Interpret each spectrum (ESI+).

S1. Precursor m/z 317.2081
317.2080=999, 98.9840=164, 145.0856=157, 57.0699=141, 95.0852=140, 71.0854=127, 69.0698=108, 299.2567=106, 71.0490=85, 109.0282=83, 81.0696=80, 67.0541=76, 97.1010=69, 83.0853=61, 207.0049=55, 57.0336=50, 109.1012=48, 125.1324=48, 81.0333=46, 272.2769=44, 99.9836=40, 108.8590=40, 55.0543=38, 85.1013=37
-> Composition C18H30NaO3+; not identified further. Another ion of the same compound would help confirm this. Eluted at 7.3 min.
Peaks: 317.2080 precursor; 145.0856 C7H13O3+; 125.1324 C9H17+; 109.1012 C8H13+; 109.0282 C6H5O2+; 97.1010 C7H13+; 95.0852 C7H11+; 85.1013 C6H13+; 83.0853 C6H11+; 81.0696 C6H9+; 81.0333 C5H5O+; 71.0854 C5H11+; 71.0490 C4H7O+; 69.0698 C5H9+; 67.0541 C5H7+; 57.0699 C4H9+; 57.0336 C3H5O+; 55.0543 C4H7+

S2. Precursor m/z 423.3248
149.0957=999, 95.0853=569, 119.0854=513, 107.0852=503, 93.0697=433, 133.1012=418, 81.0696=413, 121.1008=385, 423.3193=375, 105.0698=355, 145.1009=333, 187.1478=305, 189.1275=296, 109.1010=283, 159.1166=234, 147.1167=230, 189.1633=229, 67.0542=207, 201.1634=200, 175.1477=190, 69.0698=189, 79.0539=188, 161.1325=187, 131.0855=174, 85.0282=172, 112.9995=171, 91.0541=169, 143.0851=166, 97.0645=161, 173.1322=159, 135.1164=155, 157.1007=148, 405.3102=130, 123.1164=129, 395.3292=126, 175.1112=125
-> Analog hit: enoxolone | CC1(C(=O)O)CCC2(C)CCC3(C)C(=CC(=O)C4C5(C)CCC(O)C(C)(C)C5CCC43C)C2C1 | [M+H-H2O]+ | delta -30.0106 | -CH2O. Ion formula C29H43O2+. Treat the relationship as a lead only. Eluted at 6.5 min.
Peaks: 201.1634 C15H21+; 189.1633 C14H21+; 187.1478 C14H19+; 175.1477 C13H19+; 175.1112 C12H15O+; 173.1322 C13H17+; 161.1325 C12H17+; 159.1166 C12H15+; 157.1007 C12H13+; 149.0957 C10H13O+; 147.1167 C11H15+; 145.1009 C11H13+; 143.0851 C11H11+; 135.1164 C10H15+; 133.1012 C10H13+; 131.0855 C10H11+; 123.1164 C9H15+; 121.1008 C9H13+; 119.0854 C9H11+; 109.1010 C8H13+; 107.0852 C8H11+; 105.0698 C8H9+; 95.0853 C7H11+; 93.0697 C7H9+; 91.0541 C7H7+; 81.0696 C6H9+; 79.0539 C6H7+; 69.0698 C5H9+; 67.0542 C5H7+

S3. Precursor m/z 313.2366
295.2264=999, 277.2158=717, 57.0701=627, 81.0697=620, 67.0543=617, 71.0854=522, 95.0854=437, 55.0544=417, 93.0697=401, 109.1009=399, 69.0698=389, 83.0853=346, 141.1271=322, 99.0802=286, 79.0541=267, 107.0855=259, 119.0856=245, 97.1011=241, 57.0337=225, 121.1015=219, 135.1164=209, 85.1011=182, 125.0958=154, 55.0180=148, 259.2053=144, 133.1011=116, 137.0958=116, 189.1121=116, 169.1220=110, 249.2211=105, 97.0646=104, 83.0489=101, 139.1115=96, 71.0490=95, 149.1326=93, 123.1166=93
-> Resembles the [M+H-H2O]+ spectrum of 16-hydroxypalmitic acid (O=C(O)CCCCCCCCCCCCCCCO, m/z 255.2319); the precursor differs by +C2H2O2. Ion formula C18H33O4+. The link is tentative. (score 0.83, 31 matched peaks). Eluted at 5.9 min.
Peaks: 295.2264 C18H31O3+ (H2O lost); 277.2158 C18H29O2+ (2 H2O lost); 169.1220 C10H17O2+; 149.1326 C11H17+; 139.1115 C9H15O+; 135.1164 C10H15+; 125.0958 C8H13O+; 123.1166 C9H15+; 121.1015 C9H13+; 109.1009 C8H13+; 107.0855 C8H11+; 99.0802 C6H11O+; 97.1011 C7H13+; 97.0646 C6H9O+; 95.0854 C7H11+; 93.0697 C7H9+; 85.1011 C6H13+; 83.0853 C6H11+; 83.0489 C5H7O+; 81.0697 C6H9+; 79.0541 C6H7+; 71.0854 C5H11+; 71.0490 C4H7O+; 69.0698 C5H9+; 67.0543 C5H7+; 57.0701 C4H9+; 57.0337 C3H5O+; 55.0544 C4H7+; 55.0180 C3H3O+

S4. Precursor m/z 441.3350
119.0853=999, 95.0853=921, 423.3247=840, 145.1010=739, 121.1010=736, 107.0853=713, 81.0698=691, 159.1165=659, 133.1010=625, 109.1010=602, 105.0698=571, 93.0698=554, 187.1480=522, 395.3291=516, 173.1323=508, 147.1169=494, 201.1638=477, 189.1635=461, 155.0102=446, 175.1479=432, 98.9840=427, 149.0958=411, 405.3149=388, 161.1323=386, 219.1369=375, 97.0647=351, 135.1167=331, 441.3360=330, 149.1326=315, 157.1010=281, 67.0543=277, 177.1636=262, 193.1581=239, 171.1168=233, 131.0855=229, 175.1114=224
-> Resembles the [M+H-H2O]+ spectrum of Asiatic Acid (CC1CCC2(C(=O)O)CCC3(C)C(=CCC4C5(C)CC(O)C(O)C(C)(CO)C5CCC43C)C2C1C, m/z 471.3469); the precursor differs by -CH2O. That gives C29H45O3+. The formula is firmer than the structure. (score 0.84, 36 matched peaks). Eluted at 6.4 min.
Peaks: 441.3360 precursor; 423.3247 C29H43O2+ (H2O lost); 405.3149 C29H41O+ (2 H2O lost); 395.3291 C28H43O+ (CH2O2 lost); 201.1638 C15H21+; 189.1635 C14H21+; 187.1480 C14H19+; 177.1636 C13H21+; 175.1479 C13H19+; 173.1323 C13H17+; 171.1168 C13H15+; 161.1323 C12H17+; 159.1165 C12H15+; 157.1010 C12H13+; 149.1326 C11H17+; 147.1169 C11H15+; 145.1010 C11H13+; 135.1167 C10H15+; 133.1010 C10H13+; 131.0855 C10H11+; 121.1010 C9H13+; 119.0853 C9H11+; 109.1010 C8H13+; 107.0853 C8H11+; 105.0698 C8H9+; 95.0853 C7H11+; 93.0698 C7H9+; 81.0698 C6H9+; 67.0543 C5H7+

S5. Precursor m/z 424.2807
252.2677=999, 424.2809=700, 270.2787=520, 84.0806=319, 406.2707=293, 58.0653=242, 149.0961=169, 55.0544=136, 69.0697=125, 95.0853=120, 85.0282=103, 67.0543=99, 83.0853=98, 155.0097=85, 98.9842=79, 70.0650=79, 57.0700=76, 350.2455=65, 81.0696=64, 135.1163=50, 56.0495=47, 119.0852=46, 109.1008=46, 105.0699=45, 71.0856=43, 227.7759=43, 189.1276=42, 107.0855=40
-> Ion C20H43NO6P+, likely [M+H]+ of C20H42NO6P; structure open. Eluted at 7.0 min.
Peaks: 424.2809 precursor; 406.2707 C20H41NO5P+ (H2O lost); 350.2455 C17H37NO4P+ (C3H6O2 lost); 270.2787 C17H36NO+; 252.2677 C17H34N+; 189.1276 C13H17O+; 155.0097 C3H8O5P+; 149.0961 C10H13O+; 135.1163 C10H15+; 119.0852 C9H11+; 109.1008 C8H13+; 107.0855 C8H11+; 105.0699 C8H9+; 98.9842 H4O4P+; 95.0853 C7H11+; 85.0282 C4H5O2+; 84.0806 C5H10N+; 83.0853 C6H11+; 81.0696 C6H9+; 71.0856 C5H11+; 70.0650 C4H8N+; 69.0697 C5H9+; 67.0543 C5H7+; 58.0653 C3H8N+; 57.0700 C4H9+; 56.0495 C3H6N+; 55.0544 C4H7+

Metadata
Sample origin: Mus musculus
Acquired on: Q Exactive
Genotype: wild type
Material: feces
Extract: 70% methanol
Project: BAAT knockout mouse metabolome
Keywords: Mouse, bile acid, BAAT
